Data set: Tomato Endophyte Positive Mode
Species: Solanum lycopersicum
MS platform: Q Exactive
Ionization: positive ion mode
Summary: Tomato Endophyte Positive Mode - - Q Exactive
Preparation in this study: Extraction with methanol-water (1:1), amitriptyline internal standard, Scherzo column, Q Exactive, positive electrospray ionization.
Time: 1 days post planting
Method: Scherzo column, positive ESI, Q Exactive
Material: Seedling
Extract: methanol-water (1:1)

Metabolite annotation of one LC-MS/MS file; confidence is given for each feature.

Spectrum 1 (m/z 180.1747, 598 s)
m=79.054 h=6 "C6H7+"
m=81.070 h=12 "C6H9+ (loss of C6H13N)"
m=84.081 h=6 "C5H10N+ (loss of C7H12)"
m=93.070 h=13 "C7H9+ (loss of C5H13N)"
m=95.086 h=13 "C7H11+ (loss of C5H11N)"
m=96.081 h=8 "C6H10N+ (loss of C6H12)"
m=107.086 h=11 "C8H11+ (loss of C4H11N)"
m=121.101 h=7 "C9H13+ (loss of C3H9N)"
m=163.148 h=8 "C12H19+ (loss of NH3)"
m=180.175 h=100 "C12H22N+ (precursor)"
Identity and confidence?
Ion formula C12H22N+; adduct and structure open. May be an in-source fragment. Confidence 1.00.

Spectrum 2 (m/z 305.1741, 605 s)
m=79.054 h=24 "C6H7+"
m=81.070 h=26 "C6H9+"
m=93.070 h=30 "C7H9+"
m=95.086 h=24 "C7H11+"
m=107.086 h=19 "C8H11+"
m=109.065 h=22 "C7H9O+"
m=119.086 h=25 "C9H11+"
m=259.169 h=21 "C17H23O2+ (loss of CH2O2)"
m=287.164 h=51 "C18H23O3+ (loss of H2O)"
m=305.173 h=100 "C18H25O4+ (precursor)"
What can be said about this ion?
Level 3: related to the [M+H-H2O]+ ion of 12,15-dihydroxy-7-methyl-8-oxabicyclo[11.3.0]hexadeca-2,10-dien-9-one, CC1CCCC=CC2CC(O)CC2C(O)C=CC(=O)O1, with +C2H2O (+42.0106 Da). Ion formula C18H25O4+. The scaffold is a hypothesis.

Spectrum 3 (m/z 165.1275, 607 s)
m=81.070 h=8 "C6H9+ (loss of C5H8O)"
m=95.049 h=100 "C6H7O+ (loss of C5H10)"
m=95.086 h=7 "C7H11+ (loss of C4H6O)"
m=105.070 h=7 "C8H9+ (loss of C3H8O)"
m=107.086 h=12 "C8H11+ (loss of C3H6O)"
m=109.065 h=23 "C7H9O+ (loss of C4H8)"
m=119.086 h=5 "C9H11+ (loss of C2H6O)"
m=121.101 h=5 "C9H13+ (loss of C2H4O)"
m=147.117 h=16 "C11H15+ (loss of H2O)"
m=165.128 h=98 "C11H17O+ (precursor)"
Best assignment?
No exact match. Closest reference: Cashmeran, CC1C(C)(C)C2=C(C(=O)CCC2)C1(C)C ([M+H]+ 207.1743), shifted by -42.0470 (-C3H6). Likely C11H16O, observed as [M+H]+.

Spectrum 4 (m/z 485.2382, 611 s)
m=79.054 h=12 "C6H7+"
m=81.070 h=19 "C6H9+"
m=93.070 h=14 "C7H9+"
m=95.049 h=14 "C6H7O+"
m=95.086 h=26 "C7H11+"
m=109.101 h=20 "C8H13+"
m=151.112 h=41 "C10H15O+"
m=275.200 h=43 "C18H27O2+"
m=293.211 h=100 "C18H29O3+"
m=439.233 h=13 "C23H35O8+ (loss of CH2O2)"
What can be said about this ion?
Ion formula C24H37O10+; adduct and structure open. Confidence 0.94.

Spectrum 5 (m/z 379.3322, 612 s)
m=123.092 h=2 "C7H11N2+"
m=124.099 h=1
m=305.295 h=1
m=333.205 h=3
m=333.290 h=23 "C21H37N2O+ (loss of C2H6O)"
m=351.301 h=13 "C21H39N2O2+ (loss of C2H4)"
m=379.332 h=100 "C23H43N2O2+ (precursor)"
Identity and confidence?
Tentative composition C23H43N2O2+. Confidence 0.84.

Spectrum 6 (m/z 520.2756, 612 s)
m=93.070 h=7 "C7H9+"
m=95.085 h=13 "C7H11+"
m=109.101 h=11 "C8H13+"
m=137.096 h=7 "C9H13O+"
m=151.112 h=32 "C10H15O+"
m=177.128 h=10 "C12H17O+"
m=275.200 h=24 "C18H27O2+"
m=293.211 h=100 "C18H29O3+"
m=439.233 h=16 "C23H35O8+ (loss of CH7NO3)"
m=467.228 h=12 "C24H35O9+ (loss of 2 H2O + NH3)"
Identity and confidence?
Likely formula C24H38O11 ([M+NH4]+, ion C24H42NO11+). Confidence 0.99.

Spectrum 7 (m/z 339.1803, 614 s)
m=81.070 h=18 "C6H9+"
m=95.086 h=21 "C7H11+"
m=109.065 h=25 "C7H9O+"
m=135.044 h=25 "C8H7O2+"
m=151.075 h=28 "C9H11O2+"
m=181.050 h=18 "C9H9O4+"
m=275.164 h=100 "C17H23O3+ (loss of CH2O2 + H2O)"
m=293.175 h=49 "C17H25O4+ (loss of CH2O2)"
m=303.159 h=19 "C18H23O4+ (loss of 2 H2O)"
m=321.170 h=23 "C18H25O5+ (loss of H2O)"
Annotation?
Ion formula C18H27O6+; adduct and structure open. Confidence 0.99.

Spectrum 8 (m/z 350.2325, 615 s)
m=136.076 h=9 "C8H10NO+"
m=162.091 h=9 "C10H12NO+"
m=180.102 h=14 "C10H14NO2+"
m=194.081 h=5 "C10H12NO3+"
m=258.185 h=9 "C17H24NO+ (loss of C3H8O3)"
m=276.195 h=8 "C17H26NO2+ (loss of C3H6O2)"
m=286.180 h=43 "C18H24NO2+ (loss of C2H8O2)"
m=304.190 h=54 "C18H26NO3+ (loss of C2H6O)"
m=332.222 h=23 "C20H30NO3+ (loss of H2O)"
m=350.234 h=100 "C20H32NO4+ (precursor)"
What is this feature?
Ion formula C20H32NO4+; adduct and structure open. Confidence 1.00.
